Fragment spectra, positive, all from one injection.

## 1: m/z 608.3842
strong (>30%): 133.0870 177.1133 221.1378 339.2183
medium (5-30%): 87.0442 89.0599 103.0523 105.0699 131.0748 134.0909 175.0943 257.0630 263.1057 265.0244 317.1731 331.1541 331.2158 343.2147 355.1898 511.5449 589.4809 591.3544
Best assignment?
C26H54O14, seen as [M+NH4]+; assigned to HO-PEG13-OH, OCCOCCOCCOCCOCCOCCOCCOCCOCCOCCOCCOCCOCCO. Confidence 1.00. Observed at 206 s.
Peak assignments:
  87.0442 C4H7O2+
  89.0599 C4H9O2+ from *CCOCCO
  105.0699 C8H9+
  133.0870 C6H13O3+ from *CCOCCOCCO
  177.1133 C8H17O4+ from *CCOCCOCCOCCO
  221.1378 C10H21O5+ from *CCOCCOCCOCCOCCO
  257.0630 C11H13O7+
  263.1057 C18H15O2+
  317.1731 C19H25O4+
  331.1541 C19H23O5+
  591.3544 C26H55O14+ loss of NH3
Possible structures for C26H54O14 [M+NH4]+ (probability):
  HO-PEG13-OH, OCCOCCOCCOCCOCCOCCOCCOCCOCCOCCOCCOCCOCCO 1.00
  none of these 0.00

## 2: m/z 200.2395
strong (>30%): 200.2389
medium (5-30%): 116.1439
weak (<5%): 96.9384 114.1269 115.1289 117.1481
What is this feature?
The ion is C13H30N+. Likely class: Organonitrogen compounds. Confidence 0.93. Observed at 501 s.
Peak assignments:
  114.1269 C7H16N+ loss of C6H14
  116.1439 C7H18N+ loss of C6H12

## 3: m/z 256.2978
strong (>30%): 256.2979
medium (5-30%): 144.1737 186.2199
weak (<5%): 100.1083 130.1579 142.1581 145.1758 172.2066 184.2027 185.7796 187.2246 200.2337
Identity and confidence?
The ion is C17H38N+. Confidence 1.00. Observed at 840 s.
Peak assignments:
  130.1579 C8H20N+ loss of C9H18
  142.1581 C9H20N+ loss of C8H18
  144.1737 C9H22N+ loss of C8H16
  172.2066 C11H26N+ loss of C6H12
  186.2199 C12H28N+ loss of C5H10
  256.2979 precursor

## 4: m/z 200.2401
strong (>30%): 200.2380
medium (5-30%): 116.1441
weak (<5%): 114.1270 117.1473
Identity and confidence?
The ion is C13H30N+. Confidence 0.93. Observed at 532 s.
Peak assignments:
  114.1270 C7H16N+ loss of C6H14
  116.1441 C7H18N+ loss of C6H12

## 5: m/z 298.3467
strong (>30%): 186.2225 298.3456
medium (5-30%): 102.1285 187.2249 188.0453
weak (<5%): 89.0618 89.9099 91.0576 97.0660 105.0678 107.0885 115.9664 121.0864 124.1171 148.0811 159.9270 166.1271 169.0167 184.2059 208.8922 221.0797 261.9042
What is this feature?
The ion is C20H44N+. Confidence 0.91. Observed at 478 s.
Peak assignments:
  102.1285 C6H16N+ loss of C14H28
  184.2059 C12H26N+ loss of C8H18
  186.2225 C12H28N+ loss of C8H16
  298.3456 precursor

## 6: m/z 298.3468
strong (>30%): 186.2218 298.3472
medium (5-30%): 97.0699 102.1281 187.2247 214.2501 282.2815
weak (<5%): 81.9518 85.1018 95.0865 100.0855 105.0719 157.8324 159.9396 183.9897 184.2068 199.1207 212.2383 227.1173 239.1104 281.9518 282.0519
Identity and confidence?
The ion is C20H44N+. Confidence 0.90. Observed at 372 s.
Peak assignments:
  85.1018 C6H13+
  102.1281 C6H16N+ loss of C14H28
  184.2068 C12H26N+ loss of C8H18
  186.2218 C12H28N+ loss of C8H16
  212.2383 C14H30N+ loss of C6H14
  298.3472 precursor

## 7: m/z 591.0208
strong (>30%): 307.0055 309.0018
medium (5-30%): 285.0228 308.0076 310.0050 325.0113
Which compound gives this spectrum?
The ion is C20H18Cl2N8NaO4S2+. Confidence 0.97. Observed at 199 s.

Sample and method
Acquired on: maXis
Run type: blank
Title: Cave Bacteria Metabolic Profiling
